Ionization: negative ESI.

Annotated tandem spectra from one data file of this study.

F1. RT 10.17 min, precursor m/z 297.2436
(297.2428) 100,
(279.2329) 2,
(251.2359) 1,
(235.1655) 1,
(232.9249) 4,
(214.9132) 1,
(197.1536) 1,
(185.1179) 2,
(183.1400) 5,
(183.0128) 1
Composition C18H33O3-; not identified further. Confidence 1.00.
Peaks: 297.2428: C18H33O3- precursor | 279.2329: C18H31O2- | 185.1179: C10H17O3- | 183.1400: C11H19O2-

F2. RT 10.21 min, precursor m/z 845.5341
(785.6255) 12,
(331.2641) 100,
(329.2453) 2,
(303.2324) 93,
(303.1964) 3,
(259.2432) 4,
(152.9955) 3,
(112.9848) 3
Level 3: PG 20:4_22:4 | C48H79O10P | [M-H]-.
Peaks: 331.2641: C22H35O2- | 303.2324: C20H31O2- | 259.2432: C19H31-

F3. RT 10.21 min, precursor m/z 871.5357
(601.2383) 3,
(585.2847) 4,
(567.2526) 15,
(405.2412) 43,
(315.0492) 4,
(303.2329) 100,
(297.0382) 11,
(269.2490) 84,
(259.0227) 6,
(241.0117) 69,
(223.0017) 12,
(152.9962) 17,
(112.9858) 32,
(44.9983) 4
phosphatidylinositol; PI 17:0_20:4; C46H81O13P; [M-H]-.
Peaks: 405.2412: C20H38O6P- | 315.0492: C9H16O10P- | 303.2329: C20H31O2- | 297.0382: C9H14O9P- | 269.2490: C17H33O2- | 259.0227: C6H12O9P- | 241.0117: C6H10O8P- | 223.0017: C6H8O7P- | 152.9962: C3H6O5P-

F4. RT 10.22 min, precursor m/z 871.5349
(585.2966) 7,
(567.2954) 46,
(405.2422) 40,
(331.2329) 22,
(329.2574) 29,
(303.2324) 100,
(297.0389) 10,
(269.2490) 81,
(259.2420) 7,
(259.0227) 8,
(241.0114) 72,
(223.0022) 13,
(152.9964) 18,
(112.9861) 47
[M-H]- of PI 17:0_20:4, C46H81O13P (rule-based lipid annotation).
Peaks: 567.2954: C26H48O11P- | 405.2422: C20H38O6P- | 303.2324: C20H31O2- | 297.0389: C9H14O9P- | 269.2490: C17H33O2- | 259.0227: C6H12O9P- | 241.0114: C6H10O8P- | 223.0022: C6H8O7P- | 152.9964: C3H6O5P-

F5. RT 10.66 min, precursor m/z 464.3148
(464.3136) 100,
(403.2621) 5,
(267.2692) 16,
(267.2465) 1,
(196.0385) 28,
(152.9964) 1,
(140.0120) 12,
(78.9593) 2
Composition C23H47NO6P-; not identified further. Class: Glycerophospholipids. Confidence 1.00.
Peaks: 464.3136: C23H47NO6P- precursor | 403.2621: C21H40O5P- | 267.2692: C18H35O- | 196.0385: C5H11NO5P- | 140.0120: C2H7NO4P- | 78.9593: O3P-

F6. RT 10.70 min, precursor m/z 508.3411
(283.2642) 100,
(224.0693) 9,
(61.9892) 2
C25H51NO7P-; most likely C25H52NO7P as [M-H]-. No structure assigned. Class: Glycerophospholipids. Confidence 0.98.
Candidates for C25H52NO7P [M-H]-, with the chance of each: CCCCCCCCCCCCCCCCCC(=O)OCC(O)COP(=O)(O)OCCN(C)C, p=0.47 | something else, p=0.53
Peaks: 283.2642: C18H35O2- | 224.0693: C7H15NO5P-

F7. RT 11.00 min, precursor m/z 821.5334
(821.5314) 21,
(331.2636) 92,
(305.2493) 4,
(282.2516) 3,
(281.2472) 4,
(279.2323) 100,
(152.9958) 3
PG 18:2_22:4, C46H79O10P, [M-H]-; phosphatidylglycerol (or its isomer BMP) by its class-specific fragments. Chain lengths come from the fragments; sn-positions and double-bond positions are open.
Peaks: 821.5314: C46H78O10P- precursor | 331.2636: C22H35O2- | 279.2323: C18H31O2-

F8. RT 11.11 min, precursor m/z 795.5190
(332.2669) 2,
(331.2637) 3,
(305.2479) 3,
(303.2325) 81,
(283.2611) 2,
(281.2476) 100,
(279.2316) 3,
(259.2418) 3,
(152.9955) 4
PG 18:1_20:4, C44H77O10P, [M-H]-; phosphatidylglycerol (or its isomer BMP) by its class-specific fragments.
Peaks: 303.2325: C20H31O2-
